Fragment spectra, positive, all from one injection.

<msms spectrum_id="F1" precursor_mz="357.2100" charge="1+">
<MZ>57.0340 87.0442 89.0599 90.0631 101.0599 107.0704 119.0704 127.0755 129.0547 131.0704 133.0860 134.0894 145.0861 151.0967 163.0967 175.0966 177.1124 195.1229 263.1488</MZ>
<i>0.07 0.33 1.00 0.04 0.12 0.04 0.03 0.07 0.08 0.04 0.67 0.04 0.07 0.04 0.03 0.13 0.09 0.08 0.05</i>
<label>"C3H5O+" "C4H7O2+" "C4H9O2+" "" "C5H9O2+" "C4H11O3+" "" "C7H11O2+" "C6H9O3+" "" "" "" "C7H13O3+" "C6H15O4+" "" "C8H15O4+" "C8H17O4+" "C8H19O5+" "C12H23O6+ (C3H10O3 lost)"</label>
</msms>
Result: The ion is C15H33O9+. Estimated probability 0.91. RT 100 s.

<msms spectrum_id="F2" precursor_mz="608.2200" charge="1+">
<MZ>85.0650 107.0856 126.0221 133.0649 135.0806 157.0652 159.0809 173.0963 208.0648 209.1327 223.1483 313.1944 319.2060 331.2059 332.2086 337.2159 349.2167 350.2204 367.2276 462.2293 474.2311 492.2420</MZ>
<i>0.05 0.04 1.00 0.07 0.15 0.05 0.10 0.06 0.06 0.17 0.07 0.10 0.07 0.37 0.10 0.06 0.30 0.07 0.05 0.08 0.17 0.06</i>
<label>"C5H9O+" "C8H11+" "C2H8NO3S+" "C9H9O+" "C9H11O+" "C11H9O+" "C11H11O+" "C12H13O+" "C7H14NO4S+" "C16H17+" "C17H19+" "C24H25+" "C23H27O+" "C24H27O+" "" "C23H29O2+" "C24H29O2+" "" "C24H31O3+" "" "" "C22H38NO11+"</label>
</msms>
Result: Likely formula C26H41NO11S2 ([M+H]+, ion C26H42NO11S2+). Class: Steroids and steroid derivatives. Estimated probability 0.92. RT 101 s.

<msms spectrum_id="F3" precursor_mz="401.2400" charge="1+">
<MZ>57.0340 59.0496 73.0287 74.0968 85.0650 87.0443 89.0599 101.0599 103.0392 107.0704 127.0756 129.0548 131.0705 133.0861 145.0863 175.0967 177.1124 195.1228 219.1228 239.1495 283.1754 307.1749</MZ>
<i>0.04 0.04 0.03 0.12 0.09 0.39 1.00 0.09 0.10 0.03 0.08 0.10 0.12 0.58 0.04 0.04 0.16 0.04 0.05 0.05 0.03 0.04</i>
<label>"" "" "" "" "C5H9O+" "C4H7O2+" "C4H9O2+" "C5H9O2+" "C4H7O3+" "" "C7H11O2+" "C6H9O3+" "C6H11O3+" "" "C7H13O3+" "" "C8H17O4+" "C8H19O5+" "C10H19O5+" "C10H23O6+" "" ""</label>
</msms>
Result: Likely formula C17H36O10 ([M+H]+, ion C17H37O10+). Estimated probability 0.93. RT 108 s.

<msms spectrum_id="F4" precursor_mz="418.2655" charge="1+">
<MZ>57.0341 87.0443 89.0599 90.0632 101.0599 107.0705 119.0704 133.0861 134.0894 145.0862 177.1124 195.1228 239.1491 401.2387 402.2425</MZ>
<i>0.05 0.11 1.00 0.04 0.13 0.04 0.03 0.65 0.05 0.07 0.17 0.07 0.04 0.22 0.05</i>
<label>"C3H5O+" "C4H7O2+" "C4H9O2+" "" "C5H9O2+" "" "" "" "" "C7H13O3+" "C8H17O4+" "C8H19O5+" "C10H23O6+" "C17H37O10+ (NH3 lost)" ""</label>
</msms>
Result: Likely formula C17H36O10 ([M+NH4]+, ion C17H40NO10+). Class: Glycerolipids. Estimated probability 0.99. RT 108 s.
Candidates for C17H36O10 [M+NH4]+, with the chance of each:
  OCCOCCOCCOCCOCCOCC(O)COCCOCCO (in silico): 0.08
  OCCOCCOCCOCCOCC(O)COCCOCCOCCO (in silico): 0.07
  none of these: 0.85

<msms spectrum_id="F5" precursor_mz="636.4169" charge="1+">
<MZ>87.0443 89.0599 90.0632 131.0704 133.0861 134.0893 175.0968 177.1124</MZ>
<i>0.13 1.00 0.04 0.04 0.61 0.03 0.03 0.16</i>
<label>"C4H7O2+" "C4H9O2+" "" "C6H11O3+" "" "" "" "C8H17O4+"</label>
</msms>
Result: Likely formula C28H58O14 ([M+NH4]+, ion C28H62NO14+). Class: Organooxygen compounds. Estimated probability 0.94. RT 129 s.
Candidates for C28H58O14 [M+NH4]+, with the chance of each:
  CCOCCOCCOCCOCCOCCOCCOCCOCCOCCOCCOCCOCCOCCO: 0.19
  OCCOCCOCCOCCOCCOCCOCCCCOCCOCCOCCOCCOCCOCCO (in silico): 0.13
  none of these: 0.68

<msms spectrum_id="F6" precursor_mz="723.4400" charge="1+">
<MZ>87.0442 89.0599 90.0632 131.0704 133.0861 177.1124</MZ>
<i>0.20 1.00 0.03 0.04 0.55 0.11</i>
<label>"C4H7O2+" "C4H9O2+ from *CCOCCO" "" "C6H11O3+" "" "C8H17O4+ from *CCOCCOCCOCCO"</label>
</msms>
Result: Best structure, with high confidence: HO-PEG16-OH, OCCOCCOCCOCCOCCOCCOCCOCCOCCOCCOCCOCCOCCOCCOCCOCCO (C32H66O17, [M+H]+). Class: Organooxygen compounds. Estimated probability 0.95. RT 136 s.
Candidates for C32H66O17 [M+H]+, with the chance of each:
  HO-PEG16-OH, OCCOCCOCCOCCOCCOCCOCCOCCOCCOCCOCCOCCOCCOCCOCCOCCO: 0.95
  none of these: 0.05

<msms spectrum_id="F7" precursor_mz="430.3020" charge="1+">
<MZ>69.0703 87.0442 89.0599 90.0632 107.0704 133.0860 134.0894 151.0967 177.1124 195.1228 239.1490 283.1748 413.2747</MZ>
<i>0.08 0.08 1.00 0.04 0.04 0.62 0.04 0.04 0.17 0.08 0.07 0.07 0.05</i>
<label>"C5H9+" "C4H7O2+" "C4H9O2+" "" "" "" "" "C6H15O4+" "C8H17O4+" "C8H19O5+" "C10H23O6+" "C12H27O7+" "C19H41O9+ (NH3 lost)"</label>
</msms>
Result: Likely formula C19H40O9 ([M+NH4]+, ion C19H44NO9+). Class: Organooxygen compounds. Estimated probability 0.96. RT 143 s.
Candidates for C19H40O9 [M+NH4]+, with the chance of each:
  CC(CO)OCC(C)OCC(C)OCCOCCOCCOCCOCCO (in silico): 0.15
  CCCOCCOCCOCCOCCOCCOCCOCCOCCO: 0.07
  CC(C)OCCOCCOCCOCCOCCOCCOCCOCCO: 0.04
  CC(O)COC(C)COC(C)COCCOCCOCCOCCOCCO (in silico): 0.03
  none of these: 0.71

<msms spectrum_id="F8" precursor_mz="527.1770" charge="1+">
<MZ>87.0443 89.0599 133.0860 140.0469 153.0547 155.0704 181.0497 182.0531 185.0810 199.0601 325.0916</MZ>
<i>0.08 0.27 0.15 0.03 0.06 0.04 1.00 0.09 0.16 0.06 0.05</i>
<label>"C4H7O2+" "C4H9O2+" "" "" "C8H9O3+" "C8H11O3+" "C9H9O4+" "" "C9H13O4+" "C9H11O5+" "C15H17O8+"</label>
</msms>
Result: Likely formula C24H30O13 ([M+H]+, ion C24H31O13+). Class: Tannins. Estimated probability 0.97. RT 145 s.
Candidates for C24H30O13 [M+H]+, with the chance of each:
  COc1cc(C(=O)OCC2OC(Oc3cc(OC)c(OC)c(OC)c3)C(O)C(O)C2O)cc(OC)c1O: 0.10
  COc1cc(OC)c(OC2OC(COC(=O)c3cc(OC)c(O)c(OC)c3)C(O)C(O)C2O)c(OC)c1 (in silico): 0.04
  none of these: 0.86

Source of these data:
Organism: Homo sapiens
MS platform: Q Exactive
Time: day 4
Method: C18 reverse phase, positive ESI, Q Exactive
Material: feces
Extract: ethanol-water (9:1)
